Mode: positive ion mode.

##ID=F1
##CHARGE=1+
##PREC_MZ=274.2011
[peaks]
274.2014 | 257 = C14H28NO4+ precursor
250.9389 | 55
232.9287 | 123
210.9509 | 54
162.0763 | 796 = C6H12NO4+
159.0805 | 46
116.0709 | 561 = C5H10NO2+
102.0551 | 999 = C4H8NO2+
98.0602 | 53 = C5H8NO+
74.0605 | 102 = C3H8NO+
71.0858 | 52 = C5H11+
57.0704 | 60 = C4H9+
56.0500 | 41 = C3H6N+
-> Ion C14H28NO4+, likely [M+H]+ of C14H27NO4; structure open. Likely class: Carboxylic acids and derivatives. Retention time: 4.1 min.

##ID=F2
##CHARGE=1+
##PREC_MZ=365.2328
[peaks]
348.2253 | 95
347.2226 | 999 = C21H31O4+ loss of H2O
329.2123 | 300 = C21H29O3+ loss of 2 H2O
311.2010 | 259 = C21H27O2+ loss of 3 H2O
283.2058 | 80 = C20H27O+ loss of CH6O4
265.1441 | 232 = C15H21O4+
224.9401 | 65
206.9285 | 63
159.1167 | 107 = C12H15+
151.0754 | 236 = C9H11O2+
149.1325 | 175 = C11H17+
135.1174 | 232 = C10H15+
95.0856 | 101 = C7H11+
93.0699 | 59 = C7H9+
-> Composition C21H33O5+; not identified further. Retention time: 4.4 min.

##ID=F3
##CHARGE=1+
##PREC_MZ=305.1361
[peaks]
305.1364 | 999 = C15H22NaO5+ precursor
288.1298 | 48
287.1251 | 829 = C15H20NaO4+ loss of H2O
203.1200 | 41
162.9924 | 44
158.9969 | 57
144.9814 | 70
143.8170 | 42
126.0225 | 47
90.9769 | 151
-> Composition C15H22NaO5+; not identified further. Another ion of the same compound would help confirm this. Retention time: 4.6 min.

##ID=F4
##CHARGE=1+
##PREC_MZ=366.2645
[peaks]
366.2648 | 597 = C21H36NO4+ precursor
157.0499 | 72 = C7H9O4+
144.1027 | 59 = C7H14NO2+
121.1015 | 97 = C9H13+
109.1016 | 53 = C8H13+
107.0858 | 49 = C8H11+
95.0858 | 89 = C7H11+
93.0700 | 44 = C7H9+
85.0287 | 999 = C4H5O2+
81.0702 | 84 = C6H9+
67.0547 | 52 = C5H7+
60.0814 | 203 = C3H10N+
-> Composition C21H36NO4+; not identified further. Likely class: Fatty Acyls. Retention time: 5.0 min.

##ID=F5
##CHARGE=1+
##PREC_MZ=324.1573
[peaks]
324.1570 | 999 = C18H23NNaO3+ precursor
319.1798 | 45
301.1684 | 225 = C18H23NO3+•
283.1581 | 145 = C18H21NO2+•
232.9277 | 41
190.8567 | 27
177.0088 | 28
166.0378 | 28
124.9024 | 23
103.9914 | 27
91.0547 | 29 = C7H7+
84.9597 | 38
64.9779 | 30
57.0224 | 23
-> Composition C18H23NNaO3+; not identified further. Another ion of the same compound would help confirm this. Retention time: 5.4 min.

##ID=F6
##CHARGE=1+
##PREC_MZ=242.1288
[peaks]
242.1291 | 999 = C14H16N3O+ precursor
163.1481 | 112
159.9697 | 47
139.0867 | 353 = C7H11N2O+
137.0837 | 79 = C8H11NO+•
124.0637 | 48
121.1017 | 68 = C9H13+
119.0494 | 109 = C8H7O+
107.0856 | 45 = C8H11+
107.0605 | 54 = C6H7N2+
105.0448 | 218 = C6H5N2+
95.0856 | 46 = C7H11+
95.0493 | 720 = C6H7O+
53.0392 | 79 = C4H5+
-> Ion C14H16N3O+, likely [M+H]+ of C14H15N3O; structure open. Likely class: Benzene and substituted derivatives. Retention time: 5.6 min.
Ranked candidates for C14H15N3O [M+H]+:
  2-methoxy-5-methyl-4-phenyldiazenylaniline, COc1cc(N=Nc2ccccc2)c(C)cc1N (0.46)
  5-methoxy-2-methyl-4-phenyldiazenylaniline, COc1cc(N)c(C)cc1N=Nc1ccccc1 (0.09)
  5-methoxy-2-methyl-3-phenyldiazenylaniline, COc1cc(N)c(C)c(N=Nc2ccccc2)c1 (0.04)
  not listed (0.41)

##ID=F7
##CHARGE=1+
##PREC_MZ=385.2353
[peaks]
385.2356 | 999 = C22H34NaO4+ precursor
305.8081 | 13
272.0531 | 10
249.1131 | 15 = C14H17O4+
232.9282 | 44
133.0992 | 13
121.0647 | 17 = C8H9O+
119.0489 | 20 = C8H7O+
111.0439 | 12 = C6H7O2+
109.0647 | 12 = C7H9O+
105.0700 | 211 = C8H9+
97.0651 | 15 = C6H9O+
93.0701 | 12 = C7H9+
85.0285 | 10 = C4H5O2+
-> Composition C22H34NaO4+; not identified further. Another ion of the same compound would help confirm this. Retention time: 5.8 min.

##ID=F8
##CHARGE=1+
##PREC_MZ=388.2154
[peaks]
207.1748 | 594 = C14H23O+
189.1638 | 198 = C14H21+
164.0379 | 428 = C5H10NO3S+
146.0272 | 315 = C5H8NO2S+
130.0501 | 999 = C5H8NO3+
122.0272 | 795 = C3H8NO2S+
119.0494 | 215 = C8H7O+
118.0322 | 334 = C4H8NOS+
107.0856 | 184 = C8H11+
105.0701 | 389 = C8H9+
95.0494 | 373 = C6H7O+
84.0446 | 278 = C4H6NO+
76.0219 | 241 = C2H6NS+
69.0703 | 200 = C5H9+
-> Ion C19H34NO5S+, likely [M+H]+ of C19H33NO5S; structure open. Likely class: Carboxylic acids and derivatives. Retention time: 5.8 min.
Ranked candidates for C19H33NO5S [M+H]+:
  CCCCCCCCCC=CC(CC(=O)O)SCC(NC(C)=O)C(=O)O (in silico) (0.09)
  CCCCCCCCCC1CC(SCC(NC(C)=O)C(=O)O)CC(=O)O1 (in silico) (0.03)
  not listed (0.88)

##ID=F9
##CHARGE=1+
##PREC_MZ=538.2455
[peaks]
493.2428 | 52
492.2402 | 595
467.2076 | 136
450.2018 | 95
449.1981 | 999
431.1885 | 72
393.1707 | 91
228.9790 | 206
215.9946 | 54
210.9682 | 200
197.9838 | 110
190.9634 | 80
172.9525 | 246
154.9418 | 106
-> No confident match or formula. Retention time: 6.2 min.

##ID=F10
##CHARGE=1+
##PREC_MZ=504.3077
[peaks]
364.2931 | 154
363.2905 | 999 = C23H39O3+
332.2960 | 137 = C22H38NO+
184.0736 | 195 = C5H15NO4P+
107.0856 | 106 = C8H11+
104.1071 | 229 = C5H14NO+
95.0859 | 225 = C7H11+
93.0701 | 132 = C7H9+
86.0966 | 100 = C5H12N+
81.0701 | 170 = C6H9+
79.0546 | 103 = C6H7+
69.0703 | 95 = C5H9+
67.0547 | 213 = C5H7+
62.0605 | 573 = C2H8NO+
-> Composition C25H47NO7P+; not identified further. Likely class: Glycerophospholipids. Retention time: 6.2 min.

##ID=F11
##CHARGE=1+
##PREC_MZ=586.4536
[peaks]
243.2329 | 50 = C15H31O2+
177.1128 | 185 = C8H17O4+
133.0860 | 510 = C6H13O3+
117.0910 | 88 = C6H13O2+
104.1071 | 54
89.0599 | 999 = C4H9O2+
87.0444 | 42 = C4H7O2+
85.1015 | 190 = C6H13+
73.0652 | 56 = C4H9O+
71.0860 | 205 = C5H11+
57.0704 | 256 = C4H9+
-> Composition C29H64NO10+; not identified further. Likely class: Organooxygen compounds. Retention time: 6.7 min.

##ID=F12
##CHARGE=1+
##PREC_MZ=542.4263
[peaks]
177.1126 | 95 = C8H17O4+
133.0861 | 418 = C6H13O3+
104.1073 | 62
89.0599 | 999 = C4H9O2+
85.1015 | 232 = C6H13+
71.0860 | 182 = C5H11+
57.0705 | 172 = C4H9+
-> Composition C27H60NO9+; not identified further. Likely class: Organooxygen compounds. Retention time: 6.7 min.

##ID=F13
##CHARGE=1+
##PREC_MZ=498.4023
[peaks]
481.3740 | 67 = C25H53O8+ loss of NH3
327.2010 | 88 = C14H31O8+
185.0771 | 72
184.0736 | 225 = C9H12O4+•
177.1127 | 127 = C8H17O4+
133.0862 | 494 = C6H13O3+
105.1106 | 92
104.1071 | 365
90.9767 | 80
89.0599 | 999 = C4H9O2+
85.1013 | 155 = C6H13+
73.0652 | 62 = C4H9O+
71.0860 | 205 = C5H11+
57.0704 | 262 = C4H9+
-> Composition C25H56NO8+; not identified further. Likely class: Organooxygen compounds. Retention time: 6.7 min.

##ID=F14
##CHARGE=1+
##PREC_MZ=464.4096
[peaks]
464.4106 | 999 = C29H54NO3+ precursor
365.3243 | 96
364.3216 | 980 = C23H42NO2+
324.2902 | 105 = C20H38NO2+
307.2638 | 261 = C20H35O2+
123.1170 | 105 = C9H15+
102.0915 | 273 = C5H12NO+
85.0651 | 129 = C5H9O+
84.0812 | 53 = C5H10N+
83.0860 | 40 = C6H11+
81.0702 | 151 = C6H9+
67.0546 | 43 = C5H7+
62.0605 | 189 = C2H8NO+
57.0704 | 88 = C4H9+
-> Ion C29H54NO3+, likely [M+H]+ of C29H53NO3; structure open. Likely class: Fatty Acyls. Retention time: 6.8 min.
Ranked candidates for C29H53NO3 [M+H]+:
  CCCCCC=CCC=CCCCCCCCC(=O)OCCN1C(C)(C)CC(O)CC1(C)C (in silico) (0.20)
  not listed (0.80)

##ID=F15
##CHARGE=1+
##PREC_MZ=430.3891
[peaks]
430.3894 | 815 = C25H52NO4+ precursor
343.1931 | 232
297.2785 | 430 = C19H37O2+
226.9524 | 117
174.1492 | 999 = C9H20NO2+
158.9639 | 132
156.1387 | 325 = C9H18NO+
116.1072 | 81 = C6H14NO+
98.0966 | 231 = C6H12N+
95.0857 | 89 = C7H11+
90.9768 | 216
86.0968 | 123 = C5H12N+
81.0703 | 76 = C6H9+
71.0860 | 116 = C5H11+
-> Ion C25H52NO4+, likely [M+H]+ of C25H51NO4; structure open. Likely class: Fatty Acyls. Retention time: 7.1 min.
Ranked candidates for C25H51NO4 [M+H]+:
  CCCCCCCCCCCCCCCC(=O)OC(C)CN(CC(C)O)CC(C)O (in silico) (0.13)
  not listed (0.87)

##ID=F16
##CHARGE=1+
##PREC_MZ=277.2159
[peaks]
277.2160 | 999 = C18H29O2+ precursor
213.9225 | 163
163.1486 | 225 = C12H19+
149.1331 | 278 = C11H17+
135.1172 | 428 = C10H15+
133.1013 | 177 = C10H13+
121.1014 | 566 = C9H13+
109.1013 | 249 = C8H13+
107.0855 | 266 = C8H11+
95.0856 | 307 = C7H11+
93.0698 | 422 = C7H9+
81.0701 | 368 = C6H9+
79.0546 | 195 = C6H7+
67.0546 | 260 = C5H7+
-> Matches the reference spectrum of FA 18:3;O: C18H30O3, ion [M+H-H2O]+. Belongs to fatty acid. Retention time: 7.2 min.

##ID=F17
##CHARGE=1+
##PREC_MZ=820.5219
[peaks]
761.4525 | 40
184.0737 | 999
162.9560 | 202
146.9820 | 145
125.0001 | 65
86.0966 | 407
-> No confident match or formula. Retention time: 7.2 min.

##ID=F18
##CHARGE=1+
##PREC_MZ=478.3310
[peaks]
478.3297 | 999 = C24H49NO6P+ precursor
437.2032 | 73
419.2547 | 57 = C21H40O6P+ loss of C3H9N
418.0216 | 56
178.8481 | 56
163.0156 | 260 = C5H8O4P+
125.0000 | 92 = C2H6O4P+
86.0966 | 885 = C5H12N+
81.9778 | 46
54.9238 | 42
-> Composition C24H49NO6P+; not identified further. Likely class: Glycerophospholipids. Retention time: 7.2 min.

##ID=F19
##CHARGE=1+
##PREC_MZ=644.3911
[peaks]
644.3867 | 122 = C31H60NNaO9P+ precursor
585.3176 | 453 = C28H51NaO9P+ loss of C3H9N
570.1649 | 71
560.9573 | 74
462.3267 | 84
461.3241 | 999 = C26H46NaO5+
423.3888 | 59
337.2084 | 58
227.8251 | 61
184.0743 | 83
146.9819 | 595 = C2H5NaO4P+
102.1096 | 59
86.0969 | 476 = C5H12N+
57.0705 | 63 = C4H9+
-> Composition C31H60NNaO9P+; not identified further. Likely class: Glycerophospholipids. Retention time: 7.3 min.

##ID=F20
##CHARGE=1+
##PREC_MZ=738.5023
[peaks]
597.4885 | 288 = C39H65O4+
313.2733 | 313 = C19H37O3+
184.0736 | 999 = C5H15NO4P+
109.1013 | 75 = C8H13+
95.0856 | 157 = C7H11+
93.0700 | 86 = C7H9+
91.0544 | 82 = C7H7+
86.0966 | 167 = C5H12N+
85.1012 | 77 = C6H13+
81.0702 | 130 = C6H9+
79.0545 | 96 = C6H7+
71.0858 | 103 = C5H11+
67.0546 | 92 = C5H7+
57.0705 | 127 = C4H9+
-> Composition C41H73NO8P+; not identified further. Likely class: Glycerophospholipids. Retention time: 7.8 min.

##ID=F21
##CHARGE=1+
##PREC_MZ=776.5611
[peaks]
392.2933 | 50 = C20H43NO4P+
385.2733 | 121
185.0773 | 61
184.0737 | 999 = C5H15NO4P+
146.9823 | 146
124.9999 | 47 = C2H6O4P+
105.0701 | 47 = C8H9+
95.0857 | 65 = C7H11+
93.0701 | 56 = C7H9+
86.0967 | 261 = C5H12N+
79.0545 | 56 = C6H7+
67.0547 | 58 = C5H7+
57.0704 | 52 = C4H9+
-> Tentative composition C45H79NO7P+. Retention time: 7.8 min.

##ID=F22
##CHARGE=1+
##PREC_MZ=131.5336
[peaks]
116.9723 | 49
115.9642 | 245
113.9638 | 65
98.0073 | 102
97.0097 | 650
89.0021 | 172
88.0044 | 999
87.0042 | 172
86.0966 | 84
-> Not annotated. Retention time: 7.9 min.

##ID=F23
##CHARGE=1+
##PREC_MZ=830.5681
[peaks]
647.5013 | 137
184.0736 | 999
146.9819 | 555 = C2H5NaO4P+
125.0000 | 58
95.0857 | 44 = C7H11+
86.0966 | 448 = C5H12N+
81.0702 | 43 = C6H9+
-> Composition C46H82NNaO8P+; not identified further. Likely class: Glycerophospholipids. Retention time: 8.1 min.

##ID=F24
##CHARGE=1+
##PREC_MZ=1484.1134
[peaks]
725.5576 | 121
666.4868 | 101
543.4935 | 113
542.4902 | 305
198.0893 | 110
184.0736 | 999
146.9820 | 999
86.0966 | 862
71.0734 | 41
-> Unassigned. Retention time: 8.5 min.

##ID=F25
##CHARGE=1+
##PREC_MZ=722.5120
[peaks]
364.2618 | 525 = C18H39NO4P+
359.2587 | 999 = C23H35O3+
266.2839 | 270 = C18H36N+
184.0737 | 931 = C5H15NO4P+
146.9821 | 208
119.0855 | 271 = C9H11+
107.0856 | 240 = C8H11+
105.0702 | 243 = C8H9+
95.0856 | 394 = C7H11+
93.0700 | 399 = C7H9+
91.0544 | 352 = C7H7+
81.0701 | 343 = C6H9+
79.0545 | 281 = C6H7+
67.0548 | 302 = C5H7+
-> Composition C41H73NO7P+; not identified further. Likely class: Glycerophospholipids. Retention time: 8.6 min.

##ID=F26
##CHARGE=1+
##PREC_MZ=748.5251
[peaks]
359.2589 | 85 = C23H35O3+
185.0769 | 130
184.0737 | 999 = C5H15NO4P+
121.1020 | 42 = C9H13+
97.1013 | 60 = C7H13+
95.0855 | 78 = C7H11+
93.0701 | 75 = C7H9+
86.0966 | 148 = C5H12N+
81.0701 | 111 = C6H9+
79.0544 | 58 = C6H7+
69.0703 | 72 = C5H9+
67.0547 | 81 = C5H7+
-> Composition C43H75NO7P+; not identified further. Likely class: Glycerophospholipids. Retention time: 8.7 min.

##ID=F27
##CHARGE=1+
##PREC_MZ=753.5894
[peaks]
694.5161 | 120 = C38H74NNaO6P+ loss of C3H9N
570.5246 | 218
392.2932 | 79
362.2775 | 49
185.0774 | 92
184.0736 | 999
146.9820 | 348 = C2H5NaO4P+
91.0542 | 82 = C7H7+
86.0965 | 440 = C5H12N+
81.0701 | 90 = C6H9+
67.0546 | 87 = C5H7+
57.0705 | 41 = C4H9+
-> Composition C41H83N2NaO6P+; not identified further. Likely class: Sphingolipids. Retention time: 9.0 min.

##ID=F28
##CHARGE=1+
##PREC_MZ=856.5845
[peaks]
797.5066 | 46 = C45H75NaO8P+ loss of C3H9N
673.5149 | 145
184.0736 | 999
146.9821 | 853 = C2H5NaO4P+
105.0700 | 47 = C8H9+
95.0856 | 62 = C7H11+
91.0542 | 57 = C7H7+
86.0966 | 700 = C5H12N+
79.0547 | 44 = C6H7+
-> Composition C48H84NNaO8P+; not identified further. Likely class: Glycerophospholipids. Retention time: 9.0 min.

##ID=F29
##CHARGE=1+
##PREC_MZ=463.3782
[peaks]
463.3790 | 395 = C29H51O4+ precursor
445.3674 | 587 = C29H49O3+ loss of H2O
417.3738 | 125 = C28H49O2+ loss of CH2O2
347.3298 | 133 = C24H43O+
139.0756 | 999 = C8H11O2+
127.0756 | 699 = C7H11O2+
125.0597 | 139 = C7H9O2+
95.0857 | 129 = C7H11+
85.1013 | 141 = C6H13+
83.0859 | 125 = C6H11+
81.0700 | 136 = C6H9+
71.0858 | 468 = C5H11+
69.0703 | 266 = C5H9+
57.0705 | 272 = C4H9+
-> Composition C29H51O4+; not identified further. Retention time: 9.2 min.

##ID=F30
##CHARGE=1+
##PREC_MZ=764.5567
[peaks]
186.0781 | 86
185.0772 | 120
184.0737 | 999 = C5H15NO4P+
125.0001 | 52 = C2H6O4P+
86.0966 | 129 = C5H12N+
-> ether phosphatidylcholine; PC O-36:6; C44H78NO7P; [M+H]+. Only the total of carbons and double bonds is known. Retention time: 9.3 min.

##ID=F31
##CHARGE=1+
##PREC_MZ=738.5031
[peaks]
597.4834 | 269 = C37H66NaO4+
575.5047 | 125
486.4046 | 61 = C26H58NNaO3P+
344.9668 | 61
270.2745 | 62
184.0736 | 222
164.0087 | 999 = C2H8NNaO4P+
120.9663 | 741
95.0855 | 125 = C7H11+
81.0702 | 98 = C6H9+
71.0859 | 55 = C5H11+
67.0546 | 85 = C5H7+
-> Composition C39H74NNaO8P+; not identified further. Likely class: Glycerophospholipids. Retention time: 9.5 min.
